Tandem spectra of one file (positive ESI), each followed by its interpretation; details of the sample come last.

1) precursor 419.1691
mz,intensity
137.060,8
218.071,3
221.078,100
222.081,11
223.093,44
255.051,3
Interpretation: Unassigned. RT 69 s.

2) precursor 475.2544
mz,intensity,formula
131.049,13,C9H7O+
137.060,100,
138.062,10,
151.076,5,C9H11O2+
163.075,64,C10H11O2+
164.079,9,
175.075,10,C11H11O2+
177.091,28,C11H13O2+
189.091,17,C12H13O2+
203.107,29,C13H15O2+
204.110,6,
207.102,22,C12H15O3+
217.122,6,C14H17O2+
227.143,6,C16H19O+
259.169,43,C17H23O2+
260.172,6,
277.180,37,C17H25O3+
278.183,6,
Interpretation: Ion C23H39O10+, likely [M+H]+ of C23H38O10; structure open. Likely class: Fatty Acyls. (p = 0.99). RT 215 s.

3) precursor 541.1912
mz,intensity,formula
127.039,4,C6H7O3+
131.084,3,
149.097,3,
153.019,100,C7H5O4+
154.020,10,
167.107,3,
171.030,11,
179.071,2,
191.106,4,
209.117,9,C12H17O3+
219.099,2,
227.124,3,
261.111,3,
297.060,9,C13H13O8+
315.071,18,C13H15O9+
539.267,2,
Interpretation: Ion C25H33O13+, likely [M+H]+ of C25H32O13; structure open. (p = 0.95). RT 223 s.
Chance of each structure for C25H32O13 [M+H]+: O=C(O)CC1CCC(=O)C1CC=CCCOC1OC(COC(=O)c2cc(O)c(O)c(O)c2)C(O)C(O)C1O, p=0.12; other, p=0.88

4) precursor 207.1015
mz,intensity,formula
105.069,8,
115.054,8,C9H7+ (loss of C3H8O3)
118.041,6,
121.066,8,
129.033,9,C9H5O+ (loss of C3H10O2)
131.050,15,C9H7O+ (loss of C3H8O2)
132.056,5,
133.064,48,C9H9O+ (loss of C3H6O2)
145.065,8,C10H9O+ (loss of C2H6O2)
147.079,6,
149.059,20,C9H9O2+ (loss of C3H6O)
151.077,5,
161.059,100,C10H9O2+ (loss of C2H6O)
162.064,9,
163.074,9,
175.076,10,
176.083,57,C11H12O2+•
177.055,16,C10H9O3+ (loss of C2H6)
Interpretation: Level 3: related to the [M+H-H2O]+ ion of 3,4,5-Trimethoxycinnamic acid, COc1cc(C=CC(=O)O)cc(OC)c1OC, with +H2 -O (-13.9793 Da). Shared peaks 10, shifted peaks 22. Ion formula C12H15O3+. The link is tentative. RT 252 s.

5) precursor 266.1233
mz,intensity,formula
86.060,13,C4H8NO+
87.044,21,C4H7O2+
97.029,21,C5H5O2+
98.061,40,C5H8NO+
109.028,7,C6H5O2+
116.070,27,C5H10NO2+
127.041,9,
128.071,29,C6H10NO2+
136.062,20,
140.071,7,C7H10NO2+
144.066,10,C6H10NO3+
164.071,9,C9H10NO2+
182.081,20,C9H12NO3+ (loss of CH8O4)
194.081,20,C10H12NO3+ (loss of H8O4)
212.091,16,C10H14NO4+ (loss of 3 H2O)
230.102,48,C10H16NO5+ (loss of 2 H2O)
248.112,100,C10H18NO6+ (loss of H2O)
249.115,10,
Interpretation: Ion C10H20NO7+, likely [M+H]+ of C10H19NO7; structure open. Likely class: Carboxylic acids and derivatives. (p = 0.96). RT 18 s.
Chance of each structure for C10H19NO7 [M+H]+: 1-[(3-carboxypropyl)amino]-1-deoxy-fructofuranose, O=C(O)CCCNCC1(O)OC(CO)C(O)C1O, p=0.30; O=C(O)CCCNCC1(O)OCC(O)C(O)C1O, p=0.09; O=C(O)CCCNC1C(O)OC(CO)C(O)C1O, p=0.06; O=C(O)CCCNCC(=O)C(O)C(O)C(O)CO, p=0.04; O=C(O)CCCNCC1OC(O)(CO)C(O)C1O, p=0.03; other, p=0.48

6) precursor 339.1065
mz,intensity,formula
117.034,9,C8H5O+
118.036,2,
137.059,3,
145.028,55,C9H5O2+
146.031,5,
149.058,12,
150.063,3,
177.018,3,
177.054,100,C10H9O3+
178.058,12,
181.050,4,
Interpretation: The ion is C16H19O8+. Likely class: Cinnamic acids and derivatives. (p = 0.99). RT 251 s.

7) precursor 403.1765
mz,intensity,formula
84.081,9,
137.059,53,
147.043,10,
147.080,14,C10H11O+
153.055,30,C8H9O3+
157.049,9,C7H9O4+
161.063,11,
167.033,45,C8H7O4+
167.069,22,C9H11O3+
175.075,27,C11H11O2+
177.054,8,C10H9O3+
179.069,29,
192.079,20,
193.087,7,C11H13O3+
207.101,100,C12H15O3+
208.102,12,
275.070,7,
383.149,7,
Interpretation: The ion is C22H27O7+. (p = 1.00). RT 257 s.

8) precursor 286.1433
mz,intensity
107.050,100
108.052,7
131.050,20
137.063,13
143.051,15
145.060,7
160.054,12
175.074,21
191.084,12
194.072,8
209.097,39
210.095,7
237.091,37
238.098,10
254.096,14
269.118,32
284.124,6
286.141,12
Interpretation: No annotation. RT 182 s.

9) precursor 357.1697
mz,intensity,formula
103.054,8,C8H7+
131.049,27,C9H7O+
137.059,94,
138.063,9,
145.065,8,C10H9O+
147.043,37,
153.054,86,C8H9O3+
157.101,7,C12H13+
161.059,15,C10H9O2+
163.075,42,C10H11O2+
175.075,8,C11H11O2+
176.082,6,
177.091,9,C11H13O2+
179.070,100,C10H11O3+
180.074,10,
193.085,34,
203.105,10,
217.123,16,C14H17O2+
Interpretation: The ion is C21H25O5+. (p = 1.00). RT 255 s.

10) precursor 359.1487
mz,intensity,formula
105.070,9,C8H9+
107.050,14,
109.101,10,C8H13+
119.051,9,
121.068,9,
123.045,37,C7H7O2+
137.061,11,
145.064,11,C10H9O+
147.044,46,C9H7O2+
149.060,14,C9H9O2+
151.072,9,
153.054,72,C8H9O3+
161.060,39,C10H9O2+
163.074,31,C10H11O2+
175.075,11,C11H11O2+
179.070,99,C10H11O3+
180.074,11,
193.086,100,C11H13O3+
Interpretation: The ion is C20H23O6+. (p = 1.00). RT 241 s.

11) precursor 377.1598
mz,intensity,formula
119.049,16,C8H7O+
123.044,92,C7H7O2+
133.063,7,
137.061,11,
147.044,98,C9H7O2+
148.046,11,
149.060,7,C9H9O2+
151.078,7,
153.055,85,C8H9O3+
154.056,6,
161.058,13,
163.074,5,C10H11O2+
165.056,30,
167.036,6,
167.070,6,C9H11O3+
179.070,100,C10H11O3+
180.075,19,
189.113,6,C9H17O4+
Interpretation: Ion C20H25O7+, likely [M+H]+ of C20H24O7; structure open. Likely class: Diarylheptanoids. (p = 1.00). RT 241 s.
Chance of each structure for C20H24O7 [M+H]+: COc1cc(CCC(O)CC(=O)CCc2ccc(O)c(O)c2)cc(O)c1O (in silico), p=0.16; other, p=0.84

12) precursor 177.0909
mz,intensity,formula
91.054,21,C7H7+ (loss of C4H6O2)
103.054,57,C8H7+ (loss of C3H6O2)
104.060,9,
115.054,30,C9H7+ (loss of C2H6O2)
116.061,11,C9H8+•
117.070,8,C9H9+ (loss of C2H4O2)
119.049,24,C8H7O+ (loss of C3H6O)
121.064,9,C8H9O+ (loss of C3H4O)
131.049,100,C9H7O+ (loss of C2H6O)
132.055,13,
133.065,20,C9H9O+ (loss of C2H4O)
145.065,8,C10H9O+ (loss of CH4O)
146.072,90,C10H10O+•
147.044,15,C9H7O2+ (loss of C2H6)
147.077,12,
161.060,7,C10H9O2+ (loss of CH4)
162.067,9,
177.092,7,precursor
Interpretation: The ion is C11H13O2+. (p = 1.00). RT 242 s.

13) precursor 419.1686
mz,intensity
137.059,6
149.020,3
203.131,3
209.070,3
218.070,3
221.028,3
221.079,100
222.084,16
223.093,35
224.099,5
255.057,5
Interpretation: Not annotated. RT 72 s.

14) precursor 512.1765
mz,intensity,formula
97.029,2,
127.039,5,C6H7O3+
153.018,100,C7H5O4+
154.022,9,
171.029,11,C7H7O5+
297.060,15,C13H13O8+
298.064,3,
315.070,6,C13H15O9+
Interpretation: Ion C23H30NO12+, likely [M+NH4]+ of C23H26O12; structure open. Likely class: Organooxygen compounds. (p = 0.98). RT 247 s.
Chance of each structure for C23H26O12 [M+NH4]+: pimentol, C=CCc1cc(OC)c(O)c(OC2OC(COC(=O)c3cc(O)c(O)c(O)c3)C(O)C(O)C2O)c1, p=0.12; COC(=O)CCc1ccc(OC2OC(COC(=O)c3cc(O)c(O)c(O)c3)C(O)C(O)C2O)cc1, p=0.05; other, p=0.83

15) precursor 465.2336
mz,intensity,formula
85.027,2,
93.070,3,
95.087,2,
97.028,3,
107.085,6,C8H11+
109.102,14,C8H13+
115.039,4,C5H7O3+
133.051,7,
135.117,33,C10H15+
136.120,7,
145.050,3,
153.018,10,C7H5O4+
153.127,100,C10H17O+
154.130,13,
155.071,6,
171.139,3,
183.067,5,
303.017,2,
Interpretation: The ion is C21H37O11+. (p = 1.00). RT 203 s.

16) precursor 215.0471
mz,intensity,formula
91.054,81,C7H7+
92.056,7,
95.050,7,C6H7O+
105.047,8,
107.049,100,C7H7O+
109.032,11,
119.048,68,
120.054,11,
123.044,14,C7H7O2+ (loss of C3H5ClO)
124.051,16,C7H8O2+•
137.017,20,
137.061,49,
138.063,9,
147.044,62,C9H7O2+ (loss of CH5ClO)
151.037,8,
151.075,9,C9H11O2+ (loss of CHClO)
161.060,7,C10H9O2+ (loss of H3ClO)
166.065,11,
Interpretation: Ion C10H12ClO3+, likely [M+H]+ of C10H11ClO3; structure open. Likely class: Phenols. (p = 0.95). RT 109 s.
Chance of each structure for C10H11ClO3 [M+H]+: COc1cc(CC(=O)CCl)ccc1O (in silico), p=0.12; other, p=0.88

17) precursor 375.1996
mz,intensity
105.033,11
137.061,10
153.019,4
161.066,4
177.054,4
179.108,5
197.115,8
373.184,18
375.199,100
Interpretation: Not annotated. RT 192 s.

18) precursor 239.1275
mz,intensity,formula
79.055,2,
87.008,6,C3H3O3+
91.054,9,C7H7+
93.070,55,C7H9+
94.074,4,
105.019,11,C3H5O4+
105.045,4,
105.070,5,C8H9+
107.085,41,C8H11+
109.064,2,
119.086,7,C9H11+
120.091,3,
135.117,100,C10H15+
136.120,10,
149.132,3,
159.117,3,
177.127,4,C12H17O+ (loss of CH2O3)
195.138,3,
Interpretation: Ion C13H19O4+, likely [M+H]+ of C13H18O4; structure open. (p = 0.94). RT 219 s.

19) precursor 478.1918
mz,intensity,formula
85.028,7,C4H5O2+
87.045,12,C4H7O2+
97.029,11,C5H5O2+
107.049,11,C7H7O+
115.039,16,C5H7O3+
121.065,34,C8H9O+
133.049,27,C5H9O4+
149.059,100,C9H9O2+
150.064,11,
161.059,4,C10H9O2+
167.070,46,C9H11O3+
173.061,7,
191.071,14,C11H11O3+
215.069,11,C13H11O3+
233.081,4,C13H13O4+
245.081,7,C14H13O4+
249.110,7,
317.083,9,
Interpretation: Ion C20H32NO12+, likely [M+NH4]+ of C20H28O12; structure open. (p = 0.98). RT 195 s.
Chance of each structure for C20H28O12 [M+NH4]+: O=C(O)CCc1ccccc1OC1OC(COC2OCC(O)(CO)C2O)C(O)C(O)C1O, p=0.12; other, p=0.88

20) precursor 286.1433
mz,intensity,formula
107.049,100,C7H7O+ hydroxybenzyl
115.052,7,
137.058,8,
143.050,28,C10H7O+
144.052,7,
145.066,11,
163.076,11,
175.076,29,
181.066,9,
191.087,11,
194.072,13,C14H10O+•
209.095,35,C15H13O+ (loss of C2H7NO2)
210.095,8,
237.091,35,C16H13O2+ (loss of CH7NO)
254.096,11,
269.115,35,
270.125,6,
284.130,8,
Interpretation: Coclaurine, C17H19NO3, [M+H]+, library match (level 2). SMILES COc1cc2c(cc1O)C(Cc1ccc(O)cc1)NCC2 Isomers are not excluded. Compound class: Isoquinolines and derivatives. RT 184 s.

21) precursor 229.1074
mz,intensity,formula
122.035,8,
123.043,10,C7H7O2+
124.055,7,
137.060,25,
152.049,5,
154.085,5,
166.063,5,
167.070,100,C9H11O3+ (loss of C2H6O2)
168.074,10,
210.150,5,
Interpretation: Ion C11H17O5+, likely [M+H]+ of C11H16O5; structure open. (p = 0.95). RT 104 s.

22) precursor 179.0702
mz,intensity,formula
79.054,16,C6H7+
91.054,98,C7H7+ (loss of C3H4O3)
97.029,18,C5H5O2+ (loss of C5H6O)
103.055,17,
105.045,14,
107.049,45,C7H7O+ (loss of C3H4O2)
108.057,14,C7H8O+•
118.041,72,C8H6O+•
119.049,83,C8H7O+ (loss of C2H4O2)
125.023,52,C6H5O3+ (loss of C4H6)
133.065,22,C9H9O+ (loss of CH2O2)
135.044,36,C8H7O2+ (loss of C2H4O)
136.051,91,C8H8O2+•
140.046,29,C7H8O3+•
146.036,100,C9H6O2+•
147.044,71,C9H7O2+ (loss of CH4O)
148.111,11,
161.059,27,C10H9O2+ (loss of H2O)
Interpretation: The ion is C10H11O3+. (p = 1.00). RT 231 s.

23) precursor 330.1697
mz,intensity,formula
137.060,43,
143.049,22,C10H7O+
151.075,7,C9H11O2+
153.019,3,
175.076,28,C11H11O2+
176.079,3,
177.079,8,
178.085,5,
192.102,100,C11H14NO2+ from *C1c2cc(O)c(OC)cc2CCN1C
193.105,12,
207.080,4,
227.107,5,C15H15O2+
239.107,4,C16H15O2+ (loss of C3H9NO2)
255.102,3,C16H15O3+ (loss of C3H9NO)
267.100,7,
297.113,3,
299.127,10,C18H19O4+ (loss of CH5N)
330.171,21,precursor
Interpretation: Putatively Reticuline (C19H23NO4, [M+H]+): COc1ccc(CC2c3cc(O)c(OC)cc3CCN2C)cc1O. Belongs to Isoquinolines and derivatives. RT 204 s.

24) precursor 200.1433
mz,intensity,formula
133.089,3,
143.073,24,C10H9N+•
157.087,14,
158.092,3,
170.096,100,C12H12N+ (loss of C2H6)
171.104,50,C12H13N+•
172.107,4,
184.111,3,
200.143,80,precursor
Interpretation: Ion C14H18N+, likely [M+H]+ of C14H17N; structure open. Likely class: Quinolines and derivatives. (p = 0.98). RT 244 s.

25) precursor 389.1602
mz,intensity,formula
115.054,3,
119.051,3,
133.064,10,C9H9O+
137.061,3,
138.030,3,
143.049,9,C10H7O+
147.044,11,C9H7O2+
151.076,4,
153.054,46,C8H9O3+
161.059,24,C10H9O2+
162.064,3,
167.071,4,C9H11O3+
175.075,3,
179.070,39,C10H11O3+
193.086,100,C11H13O3+
194.088,10,
197.080,3,
231.100,3,
Interpretation: The ion is C21H25O7+. Likely class: Diarylheptanoids. (p = 1.00). RT 243 s.

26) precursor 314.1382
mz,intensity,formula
105.033,7,C7H5O+
149.059,7,C9H9O2+
151.075,15,C9H11O2+
152.069,5,
153.018,17,C7H5O4+
237.093,4,
268.131,6,
283.092,4,
284.095,5,
296.126,5,
298.107,86,C17H16NO4+ (loss of CH4)
299.115,90,C17H17NO4+•
300.117,11,
314.138,100,precursor
Interpretation: Ion C18H20NO4+, likely [M+H]+ of C18H19NO4; structure open. (p = 0.70). RT 158 s.

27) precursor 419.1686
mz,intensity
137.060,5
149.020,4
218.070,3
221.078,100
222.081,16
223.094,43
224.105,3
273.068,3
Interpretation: Not annotated. RT 70 s.

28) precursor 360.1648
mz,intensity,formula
85.030,8,
91.054,4,C7H7+
103.055,5,
109.030,5,
121.066,11,
127.039,12,C6H7O3+
135.081,6,C9H11O+
137.060,18,
140.047,30,C7H8O3+•
145.050,6,C6H9O4+
149.059,25,C9H9O2+
151.074,8,
153.055,15,C8H9O3+
161.059,11,C10H9O2+
163.074,10,C10H11O2+
181.086,100,C10H13O3+
182.089,10,
189.093,6,
Interpretation: Ion C16H26NO8+, likely [M+NH4]+ of C16H22O8; structure open. (p = 0.95). RT 231 s.

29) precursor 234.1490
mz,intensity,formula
131.049,3,
144.079,2,
145.087,17,
146.092,4,
147.067,3,
157.089,11,C11H11N+•
158.094,2,
172.075,33,C11H10NO+ (loss of C3H10O)
173.083,44,C11H11NO+•
174.088,4,
175.073,3,
186.091,23,C12H12NO+ (loss of C2H8O)
187.095,4,
188.106,16,
200.106,3,
201.115,100,C13H15NO+•
202.118,16,
216.140,12,
Interpretation: The ion is C14H20NO2+. Likely class: Indoles and derivatives. (p = 1.00). RT 237 s.

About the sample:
Source given for the study: food metagenome
Mass spectrometer: maXis
Extract: ethanol-water
Material: food
Method: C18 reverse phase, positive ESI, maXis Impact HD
Title: GFOP - Food - Plate1-26;28
